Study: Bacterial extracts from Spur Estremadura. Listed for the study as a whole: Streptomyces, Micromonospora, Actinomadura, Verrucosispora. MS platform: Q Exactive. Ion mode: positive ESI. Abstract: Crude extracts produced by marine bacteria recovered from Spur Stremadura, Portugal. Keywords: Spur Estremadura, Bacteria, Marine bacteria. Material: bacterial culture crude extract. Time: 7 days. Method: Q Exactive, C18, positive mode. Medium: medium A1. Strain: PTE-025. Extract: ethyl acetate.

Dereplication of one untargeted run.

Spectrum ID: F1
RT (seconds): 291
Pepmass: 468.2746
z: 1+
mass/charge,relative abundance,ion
79.0548,22,C6H7+
91.0547,27,C7H7+
93.0703,27,C7H9+
100.0762,25,C5H10NO+
105.0702,41,C8H9+
107.0859,30,C8H11+
117.0698,20,C9H9+
119.0858,29,C9H11+
131.0856,42,C10H11+
143.0855,29,C11H11+
145.1013,38,C11H13+
155.0854,19,C12H11+
157.1011,22,C12H13+
468.2740,100,C28H38NO5+ (precursor)
Annotation: Composition C28H38NO5+; not identified further.
Chance of each structure for C28H39NO6 [M+H-H2O]+: 10% Dracolactam B, CC1=CC=CC2OC(CC2O)C(O)C(O)C(C)C=CC=CC=CC(=O)NC(C)CC(O)C=CC=C1; 90% not listed

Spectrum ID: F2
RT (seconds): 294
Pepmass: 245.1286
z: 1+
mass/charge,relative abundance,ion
98.0604,8,C5H8NO+
100.0761,11,C5H10NO+
118.0653,6,C8H8N+
120.0809,44,C8H10N+
128.0707,43,C6H10NO2+
130.0651,9,C9H8N+
154.0736,9,C7H10N2O2+•
157.0759,6,C10H9N2+ loss of C4H8O2
158.0600,13,C10H8NO+ loss of C4H9NO
175.0865,19,C10H11N2O+ loss of C4H6O
215.1258,3,
217.1333,9,C13H17N2O+ loss of CO
227.1176,5,C14H15N2O+ loss of H2O
245.1283,100,C14H17N2O2+ (precursor)
Annotation: Composition C14H17N2O2+; not identified further.

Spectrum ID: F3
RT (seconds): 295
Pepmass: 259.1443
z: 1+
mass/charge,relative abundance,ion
88.0763,1,
139.0864,2,
144.0808,100,C10H10N+
146.0630,2,
154.0649,2,
161.1072,5,C10H13N2+ loss of C5H6O2
171.0916,27,C11H11N2+ loss of C4H8O2
172.0755,11,C11H10NO+ loss of C4H9NO
189.1022,6,C11H13N2O+ loss of C4H6O
214.1228,4,C14H16NO+ loss of CH3NO
231.1490,18,C14H19N2O+ loss of CO
241.1340,1,
244.1206,1,
259.1440,23,C15H19N2O2+ (precursor)
Annotation: C15H19N2O2+; most likely C15H18N2O2 as [M+H]+. No structure assigned. Class: Indoles and derivatives.
Chance of each structure for C15H18N2O2 [M+H]+: 11% CCCC(=O)N(C=O)CCc1c[nH]c2ccccc12 (in silico); 3% CC(C)C(=O)N(C=O)CCc1c[nH]c2ccccc12 (in silico); 86% not listed
